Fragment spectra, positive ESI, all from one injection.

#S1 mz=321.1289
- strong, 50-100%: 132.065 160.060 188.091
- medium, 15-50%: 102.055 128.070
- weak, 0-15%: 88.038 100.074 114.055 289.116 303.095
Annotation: Likely formula C12H20N2O8 ([M+H]+, ion C12H21N2O8+). Estimated probability 1.00. tR 119 s.
Assigned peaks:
188.091 C8H14NO4+
160.060 C6H10NO4+
132.065 C5H10NO3+
128.070 C6H10NO2+
114.055 C5H8NO2+
102.055 C4H8NO2+
88.038 C3H6NO2+

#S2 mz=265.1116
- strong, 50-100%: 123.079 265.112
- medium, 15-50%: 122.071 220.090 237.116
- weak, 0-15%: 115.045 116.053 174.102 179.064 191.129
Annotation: Ion formula C12H17N4OS+; adduct and structure open. Estimated probability 0.93. tR 133 s.
Assigned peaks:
265.112 C12H17N4OS+ (precursor)
237.116 C11H17N4S+
220.090 C11H14N3S+
191.129 C10H15N4+
179.064 C9H11N2S+
174.102 C10H12N3+
123.079 C6H9N3+•
122.071 C6H8N3+
116.053 C5H10NS+

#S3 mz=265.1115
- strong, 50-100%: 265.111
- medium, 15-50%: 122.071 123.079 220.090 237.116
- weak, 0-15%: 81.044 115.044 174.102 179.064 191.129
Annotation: Ion formula C12H17N4OS+; adduct and structure open. Estimated probability 0.93. tR 115 s.
Assigned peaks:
265.111 C12H17N4OS+ (precursor)
237.116 C11H17N4S+
220.090 C11H14N3S+
191.129 C10H15N4+
179.064 C9H11N2S+
174.102 C10H12N3+
123.079 C6H9N3+•
122.071 C6H8N3+
81.044 C4H5N2+

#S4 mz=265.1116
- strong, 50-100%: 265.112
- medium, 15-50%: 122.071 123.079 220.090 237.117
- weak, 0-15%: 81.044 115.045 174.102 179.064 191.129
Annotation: Ion formula C12H17N4OS+; adduct and structure open. Estimated probability 0.93. tR 150 s.
Assigned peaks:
265.112 C12H17N4OS+ (precursor)
237.117 C11H17N4S+
220.090 C11H14N3S+
191.129 C10H15N4+
179.064 C9H11N2S+
174.102 C10H12N3+
123.079 C6H9N3+•
122.071 C6H8N3+
81.044 C4H5N2+

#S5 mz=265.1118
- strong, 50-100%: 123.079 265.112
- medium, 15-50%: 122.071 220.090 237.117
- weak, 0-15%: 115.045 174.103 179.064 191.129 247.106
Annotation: Ion formula C12H17N4OS+; adduct and structure open. Estimated probability 0.93. tR 169 s.
Assigned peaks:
265.112 C12H17N4OS+ (precursor)
237.117 C11H17N4S+
220.090 C11H14N3S+
191.129 C10H15N4+
179.064 C9H11N2S+
174.103 C10H12N3+
123.079 C6H9N3+•
122.071 C6H8N3+

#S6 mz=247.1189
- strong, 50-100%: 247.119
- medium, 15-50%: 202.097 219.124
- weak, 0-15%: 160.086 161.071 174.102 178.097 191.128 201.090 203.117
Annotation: Ion formula C12H15N4O2+; adduct and structure open. Estimated probability 0.99. tR 174 s.
Assigned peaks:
247.119 C12H15N4O2+ (precursor)
219.124 C11H15N4O+
202.097 C11H12N3O+
174.102 C10H12N3+
161.071 C9H9N2O+

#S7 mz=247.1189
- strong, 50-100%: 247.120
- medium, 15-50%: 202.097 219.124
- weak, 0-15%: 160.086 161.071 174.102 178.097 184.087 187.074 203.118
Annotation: Ion formula C12H15N4O2+; adduct and structure open. Estimated probability 0.99. tR 173 s.
Assigned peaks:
247.120 C12H15N4O2+ (precursor)
219.124 C11H15N4O+
202.097 C11H12N3O+
174.102 C10H12N3+
161.071 C9H9N2O+

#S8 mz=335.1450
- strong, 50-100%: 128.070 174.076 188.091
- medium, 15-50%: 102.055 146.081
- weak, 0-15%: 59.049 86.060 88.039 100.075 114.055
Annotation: Likely formula C13H22N2O8 ([M+H]+, ion C13H23N2O8+). Estimated probability 0.99. tR 195 s.
Ranked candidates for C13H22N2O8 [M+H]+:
COC(=O)CN(CCN(CC(=O)OC)CC(=O)OC)CC(=O)O (31%)
not listed (69%)
Assigned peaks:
188.091 C8H14NO4+
174.076 C7H12NO4+
146.081 C6H12NO3+
128.070 C6H10NO2+
114.055 C5H8NO2+
102.055 C4H8NO2+
100.075 C5H10NO+
88.039 C3H6NO2+
86.060 C4H8NO+

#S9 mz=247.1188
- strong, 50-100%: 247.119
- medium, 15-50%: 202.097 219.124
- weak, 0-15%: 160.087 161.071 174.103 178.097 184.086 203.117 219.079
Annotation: Likely formula C12H14N4O2 ([M+H]+, ion C12H15N4O2+). Estimated probability 0.76. tR 183 s.
Assigned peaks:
247.119 C12H15N4O2+ (precursor)
219.124 C11H15N4O+
202.097 C11H12N3O+
174.103 C10H12N3+
161.071 C9H9N2O+

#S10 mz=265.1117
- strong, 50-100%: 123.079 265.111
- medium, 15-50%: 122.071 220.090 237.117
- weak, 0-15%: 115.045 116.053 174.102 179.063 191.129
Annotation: Ion formula C12H17N4OS+; adduct and structure open. Estimated probability 0.93. tR 152 s.
Assigned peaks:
265.111 C12H17N4OS+ (precursor)
237.117 C11H17N4S+
220.090 C11H14N3S+
191.129 C10H15N4+
179.063 C9H11N2S+
174.102 C10H12N3+
123.079 C6H9N3+•
122.071 C6H8N3+
116.053 C5H10NS+

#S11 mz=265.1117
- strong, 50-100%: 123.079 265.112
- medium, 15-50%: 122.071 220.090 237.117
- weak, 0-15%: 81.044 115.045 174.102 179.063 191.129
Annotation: Ion formula C12H17N4OS+; adduct and structure open. Estimated probability 0.93. tR 123 s.
Assigned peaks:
265.112 C12H17N4OS+ (precursor)
237.117 C11H17N4S+
220.090 C11H14N3S+
191.129 C10H15N4+
179.063 C9H11N2S+
174.102 C10H12N3+
123.079 C6H9N3+•
122.071 C6H8N3+
81.044 C4H5N2+

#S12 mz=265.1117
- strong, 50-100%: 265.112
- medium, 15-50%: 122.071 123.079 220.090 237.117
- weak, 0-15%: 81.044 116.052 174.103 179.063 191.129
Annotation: Ion formula C12H17N4OS+; adduct and structure open. Estimated probability 0.93. tR 106 s.
Assigned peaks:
265.112 C12H17N4OS+ (precursor)
237.117 C11H17N4S+
220.090 C11H14N3S+
191.129 C10H15N4+
179.063 C9H11N2S+
174.103 C10H12N3+
123.079 C6H9N3+•
122.071 C6H8N3+
116.052 C5H10NS+
81.044 C4H5N2+

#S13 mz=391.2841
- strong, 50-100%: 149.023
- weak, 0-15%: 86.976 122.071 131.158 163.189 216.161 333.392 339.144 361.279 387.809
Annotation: Ion formula C24H39O4+; adduct and structure open. Estimated probability 0.92. tR 111 s.
Ranked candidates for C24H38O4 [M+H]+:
Diisooctyl phthalate, CC(C)CCCCCOC(=O)c1ccccc1C(=O)OCCCCCC(C)C (8%)
Dioctyl Phthalate, CCCCCCCCOC(=O)c1ccccc1C(=O)OCCCCCCCC (7%)
Di-n-2-propylpentylphthalate, CCCC(CCC)COC(=O)c1ccccc1C(=O)OCC(CCC)CCC (4%)
not listed (81%)
Assigned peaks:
149.023 C8H5O3+

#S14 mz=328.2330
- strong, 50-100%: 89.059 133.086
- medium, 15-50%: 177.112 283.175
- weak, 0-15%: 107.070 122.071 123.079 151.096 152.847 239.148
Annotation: Likely formula C14H30O7 ([M+NH4]+, ion C14H34NO7+). Estimated probability 0.93. tR 188 s.
Ranked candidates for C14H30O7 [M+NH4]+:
CCOCCOCCOCCOCCOCCOCCO (48%)
CCC(O)COCCOCCOCCOCCOCCO (3%)
not listed (49%)
Assigned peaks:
283.175 C12H27O7+
239.148 C10H23O6+
177.112 C8H17O4+
151.096 C6H15O4+
133.086 C6H13O3+
107.070 C4H11O3+
89.059 C4H9O2+

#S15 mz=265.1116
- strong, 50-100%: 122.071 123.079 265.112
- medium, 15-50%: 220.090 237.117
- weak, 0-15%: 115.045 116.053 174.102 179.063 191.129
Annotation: Ion formula C12H17N4OS+; adduct and structure open. Estimated probability 0.93. tR 124 s.
Assigned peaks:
265.112 C12H17N4OS+ (precursor)
237.117 C11H17N4S+
220.090 C11H14N3S+
191.129 C10H15N4+
179.063 C9H11N2S+
174.102 C10H12N3+
123.079 C6H9N3+•
122.071 C6H8N3+
116.053 C5H10NS+

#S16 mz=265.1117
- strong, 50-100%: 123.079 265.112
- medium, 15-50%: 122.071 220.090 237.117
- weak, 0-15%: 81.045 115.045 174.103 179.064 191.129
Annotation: Ion formula C12H17N4OS+; adduct and structure open. Estimated probability 0.93. tR 159 s.
Assigned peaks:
265.112 C12H17N4OS+ (precursor)
237.117 C11H17N4S+
220.090 C11H14N3S+
191.129 C10H15N4+
179.064 C9H11N2S+
174.103 C10H12N3+
123.079 C6H9N3+•
122.071 C6H8N3+
81.045 C4H5N2+

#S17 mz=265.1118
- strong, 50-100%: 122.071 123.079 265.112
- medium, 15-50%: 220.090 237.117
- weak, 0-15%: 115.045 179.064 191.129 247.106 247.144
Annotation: Ion formula C12H17N4OS+; adduct and structure open. Estimated probability 0.93. tR 170 s.
Assigned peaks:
265.112 C12H17N4OS+ (precursor)
237.117 C11H17N4S+
220.090 C11H14N3S+
191.129 C10H15N4+
179.064 C9H11N2S+
123.079 C6H9N3+•
122.071 C6H8N3+

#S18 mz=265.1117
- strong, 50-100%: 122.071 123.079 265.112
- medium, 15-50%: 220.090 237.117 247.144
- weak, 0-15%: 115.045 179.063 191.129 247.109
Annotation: Ion formula C12H17N4OS+; adduct and structure open. Estimated probability 0.93. tR 179 s.
Assigned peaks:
265.112 C12H17N4OS+ (precursor)
237.117 C11H17N4S+
220.090 C11H14N3S+
191.129 C10H15N4+
179.063 C9H11N2S+
123.079 C6H9N3+•
122.071 C6H8N3+

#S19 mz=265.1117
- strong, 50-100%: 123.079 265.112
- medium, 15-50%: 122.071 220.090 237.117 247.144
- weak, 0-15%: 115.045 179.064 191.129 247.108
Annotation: Ion formula C12H17N4OS+; adduct and structure open. Estimated probability 0.93. tR 178 s.
Assigned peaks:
265.112 C12H17N4OS+ (precursor)
237.117 C11H17N4S+
220.090 C11H14N3S+
191.129 C10H15N4+
179.064 C9H11N2S+
123.079 C6H9N3+•
122.071 C6H8N3+

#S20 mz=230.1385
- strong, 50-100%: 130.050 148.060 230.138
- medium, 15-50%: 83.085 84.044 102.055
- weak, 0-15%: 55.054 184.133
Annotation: C11H19NO4, [M+H]+, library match (level 2). SMILES O=C(O)CCC(NC1CCCCC1)C(=O)O. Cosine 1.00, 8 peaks. tR 106 s.
Assigned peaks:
230.138 C11H20NO4+ (precursor)
184.133 C10H18NO2+
148.060 C5H10NO4+ (piece *NC(CCC(=O)O)C(=O)O)
130.050 C5H8NO3+
102.055 C4H8NO2+
84.044 C4H6NO+
83.085 C6H11+ (piece *C1CCCCC1)
55.054 C4H7+

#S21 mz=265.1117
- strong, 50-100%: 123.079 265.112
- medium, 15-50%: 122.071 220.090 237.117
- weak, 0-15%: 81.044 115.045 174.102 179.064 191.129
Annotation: Ion formula C12H17N4OS+; adduct and structure open. Estimated probability 0.93. tR 141 s.
Assigned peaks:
265.112 C12H17N4OS+ (precursor)
237.117 C11H17N4S+
220.090 C11H14N3S+
191.129 C10H15N4+
179.064 C9H11N2S+
174.102 C10H12N3+
123.079 C6H9N3+•
122.071 C6H8N3+
81.044 C4H5N2+

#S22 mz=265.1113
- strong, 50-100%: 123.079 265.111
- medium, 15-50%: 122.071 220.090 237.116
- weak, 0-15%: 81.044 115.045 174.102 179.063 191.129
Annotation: Ion formula C12H17N4OS+; adduct and structure open. Estimated probability 0.93. tR 132 s.
Assigned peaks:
265.111 C12H17N4OS+ (precursor)
237.116 C11H17N4S+
220.090 C11H14N3S+
191.129 C10H15N4+
179.063 C9H11N2S+
174.102 C10H12N3+
123.079 C6H9N3+•
122.071 C6H8N3+
81.044 C4H5N2+

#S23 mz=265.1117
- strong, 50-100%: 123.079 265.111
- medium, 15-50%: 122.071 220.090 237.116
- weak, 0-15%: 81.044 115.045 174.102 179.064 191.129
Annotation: Ion formula C12H17N4OS+; adduct and structure open. Estimated probability 0.93. tR 114 s.
Assigned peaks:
265.111 C12H17N4OS+ (precursor)
237.116 C11H17N4S+
220.090 C11H14N3S+
191.129 C10H15N4+
179.064 C9H11N2S+
174.102 C10H12N3+
123.079 C6H9N3+•
122.071 C6H8N3+
81.044 C4H5N2+

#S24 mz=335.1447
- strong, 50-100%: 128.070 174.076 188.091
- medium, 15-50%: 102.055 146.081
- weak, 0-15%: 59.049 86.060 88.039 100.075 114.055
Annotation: Likely formula C13H22N2O8 ([M+H]+, ion C13H23N2O8+). Estimated probability 0.99. tR 187 s.
Ranked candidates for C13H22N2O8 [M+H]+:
COC(=O)CN(CCN(CC(=O)OC)CC(=O)OC)CC(=O)O (31%)
not listed (69%)
Assigned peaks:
188.091 C8H14NO4+
174.076 C7H12NO4+
146.081 C6H12NO3+
128.070 C6H10NO2+
114.055 C5H8NO2+
102.055 C4H8NO2+
100.075 C5H10NO+
88.039 C3H6NO2+
86.060 C4H8NO+
59.049 C3H7O+

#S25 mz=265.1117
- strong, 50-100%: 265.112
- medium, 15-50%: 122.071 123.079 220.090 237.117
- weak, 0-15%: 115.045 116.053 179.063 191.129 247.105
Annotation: Ion formula C12H17N4OS+; adduct and structure open. Estimated probability 0.93. tR 105 s.
Assigned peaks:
265.112 C12H17N4OS+ (precursor)
237.117 C11H17N4S+
220.090 C11H14N3S+
191.129 C10H15N4+
179.063 C9H11N2S+
123.079 C6H9N3+•
122.071 C6H8N3+
116.053 C5H10NS+

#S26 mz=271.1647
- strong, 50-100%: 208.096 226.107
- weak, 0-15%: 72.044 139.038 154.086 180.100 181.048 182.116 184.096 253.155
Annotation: Likely formula C13H22N2O4 ([M+H]+, ion C13H23N2O4+). Estimated probability 0.76. tR 129 s.
Assigned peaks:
226.107 C11H16NO4+
208.096 C11H14NO3+
184.096 C9H14NO3+
154.086 C8H12NO2+
72.044 C3H6NO+

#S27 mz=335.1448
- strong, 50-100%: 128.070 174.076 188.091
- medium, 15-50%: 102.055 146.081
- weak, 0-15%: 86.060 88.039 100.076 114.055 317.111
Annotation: Likely formula C13H22N2O8 ([M+H]+, ion C13H23N2O8+). Estimated probability 0.99. tR 186 s.
Ranked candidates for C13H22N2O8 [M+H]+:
COC(=O)CN(CCN(CC(=O)OC)CC(=O)OC)CC(=O)O (31%)
not listed (69%)
Assigned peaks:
188.091 C8H14NO4+
174.076 C7H12NO4+
146.081 C6H12NO3+
128.070 C6H10NO2+
114.055 C5H8NO2+
102.055 C4H8NO2+
100.076 C5H10NO+
88.039 C3H6NO2+
86.060 C4H8NO+

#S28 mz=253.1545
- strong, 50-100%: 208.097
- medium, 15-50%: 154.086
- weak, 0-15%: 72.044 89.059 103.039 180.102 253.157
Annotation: Likely formula C13H20N2O3 ([M+H]+, ion C13H21N2O3+). Estimated probability 0.76. tR 175 s.
Ranked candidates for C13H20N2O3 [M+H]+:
COc1ccc(OC(=O)N(C)C)c(CN(C)C)c1 (6%)
COc1ccc(CN(C)C)c(OC(=O)N(C)C)c1 (4%)
not listed (90%)
Assigned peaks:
253.157 C13H21N2O3+ (precursor)
208.097 C11H14NO3+
180.102 C10H14NO2+
154.086 C8H12NO2+
103.039 C4H7O3+
72.044 C3H6NO+

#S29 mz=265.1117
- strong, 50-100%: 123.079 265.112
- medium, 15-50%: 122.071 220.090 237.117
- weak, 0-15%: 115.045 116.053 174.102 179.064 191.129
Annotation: Ion formula C12H17N4OS+; adduct and structure open. Estimated probability 0.93. tR 161 s.
Assigned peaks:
265.112 C12H17N4OS+ (precursor)
237.117 C11H17N4S+
220.090 C11H14N3S+
191.129 C10H15N4+
179.064 C9H11N2S+
174.102 C10H12N3+
123.079 C6H9N3+•
122.071 C6H8N3+
116.053 C5H10NS+

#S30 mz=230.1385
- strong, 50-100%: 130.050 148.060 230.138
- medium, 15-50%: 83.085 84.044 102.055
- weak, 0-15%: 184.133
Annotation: [M+H]+ of C11H19NO4; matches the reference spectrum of O=C(O)CCC(NC1CCCCC1)C(=O)O. tR 108 s.
Assigned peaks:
230.138 C11H20NO4+ (precursor)
184.133 C10H18NO2+
148.060 C5H10NO4+ (piece *NC(CCC(=O)O)C(=O)O)
130.050 C5H8NO3+
102.055 C4H8NO2+
84.044 C4H6NO+
83.085 C6H11+ (piece *C1CCCCC1)

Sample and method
Source given for the study: environmental samples
Acquired on: Q Exactive
Preparation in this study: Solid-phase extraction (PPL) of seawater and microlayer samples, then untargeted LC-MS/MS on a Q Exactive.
Sample metadata: material: sea surface microlayer; extract: solid-phase extraction (PPL); setting: seaspray mesocosm
Title: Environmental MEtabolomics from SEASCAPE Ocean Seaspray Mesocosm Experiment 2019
